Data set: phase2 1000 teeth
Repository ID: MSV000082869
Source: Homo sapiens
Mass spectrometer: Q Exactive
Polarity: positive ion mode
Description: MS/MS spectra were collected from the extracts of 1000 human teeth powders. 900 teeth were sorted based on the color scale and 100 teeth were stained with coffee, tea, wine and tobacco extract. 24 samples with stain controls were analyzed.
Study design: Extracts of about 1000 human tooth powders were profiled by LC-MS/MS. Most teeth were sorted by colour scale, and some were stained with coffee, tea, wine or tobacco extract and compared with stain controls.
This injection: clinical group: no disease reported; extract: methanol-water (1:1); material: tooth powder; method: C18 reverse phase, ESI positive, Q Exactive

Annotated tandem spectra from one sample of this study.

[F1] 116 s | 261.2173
261.2172 [1000] precursor, 185.1649 [448] C10H21N2O+ (loss of C3H8O2), 142.1591 [392] C9H20N+,
159.1857 [233] C9H23N2+, 168.1384 [122] C10H18NO+ (loss of C3H11NO2), 83.0857 [40] C6H11+,
243.2067 [35] C13H27N2O2+ (loss of H2O), 112.0758 [33] C6H10NO+, 186.1490 [30] C10H20NO2+ (loss of C3H9NO),
203.1756 [24] C10H23N2O2+ (loss of C3H6O)
ID: C13H29N2O3+; most likely C13H28N2O3 as [M+H]+. No structure assigned.

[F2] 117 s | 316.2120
316.2120 [1000] precursor, 102.0914 [604] C5H12NO+, 140.1434 [518] C9H18N+,
123.1169 [182] C9H15+, 86.0966 [118] C5H12N+, 159.0654 [81] C7H11O4+,
84.0809 [67] C5H10N+, 81.0701 [47] C6H9+, 216.1235 [39] C10H18NO4+,
128.1071 [35] C7H14NO+
ID: C16H30NO5+; most likely C16H29NO5 as [M+H]+. No structure assigned. Class: Fatty Acyls.
Candidates for C16H29NO5 [M+H]+, with the chance of each: COC(=O)CCC(=O)OCCN1C(C)(C)CC(O)CC1(C)C (50%); C=C(CC(=O)OC)OOCCN1C(C)(C)CC(O)CC1(C)C (6%); none of these (44%)

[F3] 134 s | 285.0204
156.0113 [1000] C6H6NO2S+ from *S(=O)(=O)c1ccc(N)cc1, 108.0443 [352] C6H6NO+, 285.0204 [164] precursor,
92.0494 [56] C6H6N+ from *c1ccc(N)cc1, 130.0166 [34] C4H5ClN3+ from *Nc1ccc(Cl)nn1
ID: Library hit: Sulfachloropyridazine; C10H9ClN4O2S; [M+H]+; Nc1ccc(S(=O)(=O)Nc2ccc(Cl)nn2)cc1. Belongs to Benzenoids > Benzene and substituted derivatives.

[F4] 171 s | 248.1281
203.1067 [1000] C13H15O2+ (loss of CH3NO), 231.1018 [437] C14H15O3+ (loss of NH3), 189.0548 [375] C11H9O3+ (loss of C3H9N),
161.0599 [315] C10H9O2+ (loss of C4H9NO), 206.0814 [306] C11H12NO3+ (loss of C3H6), 248.1277 [227] precursor,
164.0708 [84] C9H10NO2+ (loss of C5H8O), 206.1173 [76] C12H16NO2+ (loss of C2H2O), 163.0756 [73] C10H11O2+ (loss of C4H7NO),
113.0598 [70] C6H9O2+
ID: Composition C14H18NO3+; not identified further.

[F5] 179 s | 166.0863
138.0550 [1000] C7H8NO2+ (loss of C2H4), 166.0864 [694] precursor, 94.0652 [107] C6H8N+ (loss of C3H4O2),
120.0808 [52] C8H10N+ (loss of CH2O2), 120.0445 [46] C7H6NO+ (loss of C2H6O), 142.9673 [32]
ID: Composition C9H12NO2+; not identified further.

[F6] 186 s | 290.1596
113.0597 [1000] C6H9O2+, 143.0703 [409] C7H11O3+, 99.0441 [201] C5H7O2+
ID: Composition C13H24NO6+; not identified further.

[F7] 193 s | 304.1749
287.1486 [1000] C14H23O6+ (loss of NH3), 133.0859 [558] C6H13O3+, 89.0598 [468] C4H9O2+,
199.0965 [64] C10H15O4+, 113.0597 [48] C6H9O2+, 127.0753 [31]
ID: C14H26NO6+; most likely C14H22O6 as [M+NH4]+. No structure assigned.

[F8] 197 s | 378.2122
171.1016 [1000] C9H15O3+, 127.0754 [776] C7H11O2+, 113.0597 [643] C6H9O2+,
189.1121 [300] C9H17O4+, 99.0805 [292] C6H11O+, 144.0655 [245],
129.0547 [145] C6H9O3+, 101.0598 [112] C5H9O2+, 87.0442 [105] C4H7O2+,
97.0648 [76] C6H9O+
ID: Composition C17H32NO8+; not identified further.

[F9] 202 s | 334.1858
113.0597 [1000] C6H9O2+, 219.1745 [724], 143.0703 [239] C7H11O3+,
116.0706 [162], 99.0441 [59] C5H7O2+
ID: C15H28NO7+; most likely C15H24O7 as [M+NH4]+. No structure assigned. Class: Carboxylic acids and derivatives.
Candidates for C15H24O7 [M+NH4]+, with the chance of each: C=CC(=O)OCCOCCOCCOCCOC(=O)C(=C)C (15%); none of these (85%)

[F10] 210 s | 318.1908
127.0754 [1000] C7H11O2+, 213.1123 [771] C11H17O4+, 151.0755 [213] C9H11O2+,
99.0805 [210] C6H11O+, 301.1642 [176] C15H25O6+ (loss of NH3), 87.0442 [97] C4H7O2+,
123.0805 [90] C8H11O+, 195.1018 [79], 89.0598 [39],
95.0856 [38]
ID: Composition C15H28NO6+; not identified further.

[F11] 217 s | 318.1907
213.1123 [1000] C11H17O4+, 123.0805 [706] C8H11O+, 301.1641 [420] C15H25O6+ (loss of NH3),
151.0755 [362] C9H11O2+, 169.0860 [337] C9H13O3+, 195.1016 [300],
95.0856 [256] C7H11+, 257.1383 [215] C13H21O5+ (loss of C2H7NO), 89.0598 [206] C4H9O2+,
133.0860 [195] C6H13O3+
ID: C15H28NO6+; most likely C15H24O6 as [M+NH4]+. No structure assigned.

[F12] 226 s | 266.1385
266.1389 [1000] precursor, 87.0442 [604] C4H7O2+, 180.1020 [603] C10H14NO2+ (loss of C4H6O2),
136.0759 [599] C8H10NO+, 206.1178 [458] C12H16NO2+ (loss of C2H4O2), 152.0707 [379] C8H10NO2+,
120.0809 [329] C8H10N+, 191.1068 [221] C12H15O2+ (loss of C2H5NO2), 134.0599 [187] C8H8NO+,
188.1069 [172] C12H14NO+ (loss of C2H6O3)
ID: Composition C14H20NO4+; not identified further.

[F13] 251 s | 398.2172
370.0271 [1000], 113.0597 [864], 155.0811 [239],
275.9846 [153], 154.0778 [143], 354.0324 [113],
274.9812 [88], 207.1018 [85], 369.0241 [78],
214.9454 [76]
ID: Unknown.

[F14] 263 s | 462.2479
161.0962 [1000] C11H13O+, 119.0492 [737] C8H7O+, 209.1173 [264] C12H17O3+,
191.1067 [224] C12H15O2+, 149.0599 [151] C9H9O2+, 113.0597 [104] C6H9O2+,
131.0492 [81] C9H7O+, 119.0855 [79] C9H11+, 173.0959 [61] C12H13O+,
133.0648 [55] C9H9O+
ID: C25H36NO7+; most likely C25H32O7 as [M+NH4]+. No structure assigned.

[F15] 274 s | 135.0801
107.0856 [1000] C8H11+ (loss of CO), 135.0804 [171] precursor, 105.0700 [109] C8H9+ (loss of CH2O),
91.0543 [98] C7H7+ (loss of C2H4O), 109.0648 [42] C7H9O+ (loss of C2H2), 107.0492 [38],
79.0544 [33]
ID: Composition C9H11O+; not identified further. Class: Benzene and substituted derivatives.

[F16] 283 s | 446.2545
113.0597 [1000] C6H9O2+, 119.0856 [963] C9H11+, 135.0804 [430] C9H11O+,
133.0648 [365] C9H9O+, 133.1012 [226] C10H13+, 385.1860 [156],
167.0703 [153] C9H11O3+, 107.0856 [92] C8H11+, 281.1382 [68] C15H21O5+,
129.0548 [50] C6H9O3+
ID: C25H36NO6+; most likely C25H32O6 as [M+NH4]+. No structure assigned.
Candidates for C25H32O6 [M+NH4]+, with the chance of each: Cc1ccc(C2OC3COC(c4ccc(C(C)C)cc4)OC3C(C(O)CO)O2)cc1C (18%); Cc1ccc(C2OCC3OC(c4ccc(C(C)C)cc4)OC(C(O)CO)C3O2)cc1C (10%); Cc1ccc(C2OC(C(O)CO)C3OC(c4ccc(C)c(C)c4)OC(C)C3O2)cc1C (5%); none of these (67%)

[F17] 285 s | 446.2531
133.0648 [1000] C9H9O+, 113.0597 [141] C6H9O2+, 281.1382 [132] C15H21O5+,
119.0856 [95] C9H11+, 263.1277 [80] C15H19O4+, 135.0804 [34],
131.0704 [33]
ID: C25H36NO6+; most likely C25H32O6 as [M+NH4]+. No structure assigned.
Candidates for C25H32O6 [M+NH4]+, with the chance of each: Cc1ccc(C2OC3COC(c4ccc(C(C)C)cc4)OC3C(C(O)CO)O2)cc1C (18%); Cc1ccc(C2OCC3OC(c4ccc(C(C)C)cc4)OC(C(O)CO)C3O2)cc1C (10%); Cc1ccc(C2OC(C(O)CO)C3OC(c4ccc(C)c(C)c4)OC(C)C3O2)cc1C (5%); none of these (67%)

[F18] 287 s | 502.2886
113.0597 [1000] C6H9O2+, 179.1066 [580] C11H15O2+, 213.1234 [392] C10H17N2O3+,
485.2648 [305] C27H37N2O6+ (loss of NH3), 351.1915 [181] C18H27N2O5+, 135.0804 [123] C9H11O+,
307.1650 [47] C16H23N2O4+, 347.1963 [35]
ID: Composition C27H40N3O6+; not identified further. Class: Benzene and substituted derivatives.

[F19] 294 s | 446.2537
179.1065 [1000] C11H15O2+, 113.0595 [793] C6H9O2+, 135.0802 [606] C9H11O+,
107.0490 [45] C7H7O+, 291.1584 [43] C17H23O4+
ID: C25H36NO6+; most likely C25H32O6 as [M+NH4]+. No structure assigned. Class: Benzene and substituted derivatives.
Candidates for C25H32O6 [M+NH4]+, with the chance of each: C=C(C)C(=O)OCCOCCOc1ccc(C(C)(C)c2ccc(OCCO)cc2)cc1 (46%); none of these (54%)

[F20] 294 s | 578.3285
113.0597 [1000] C6H9O2+, 291.1589 [272] C17H23O4+, 267.1590 [103] C15H23O4+,
135.0805 [92] C9H11O+, 335.1851 [83] C19H27O5+, 311.1850 [64] C17H27O5+,
161.0962 [59] C11H13O+, 89.0598 [56], 133.0860 [36]
ID: C31H48NO9+; most likely C31H44O9 as [M+NH4]+. No structure assigned. Class: Benzene and substituted derivatives.
Candidates for C31H44O9 [M+NH4]+, with the chance of each: C=C(C)C(=O)OCCOCCOc1ccc(C(C)(C)c2ccc(OCCOCCOCCOCCO)cc2)cc1 (in silico) (19%); none of these (81%)
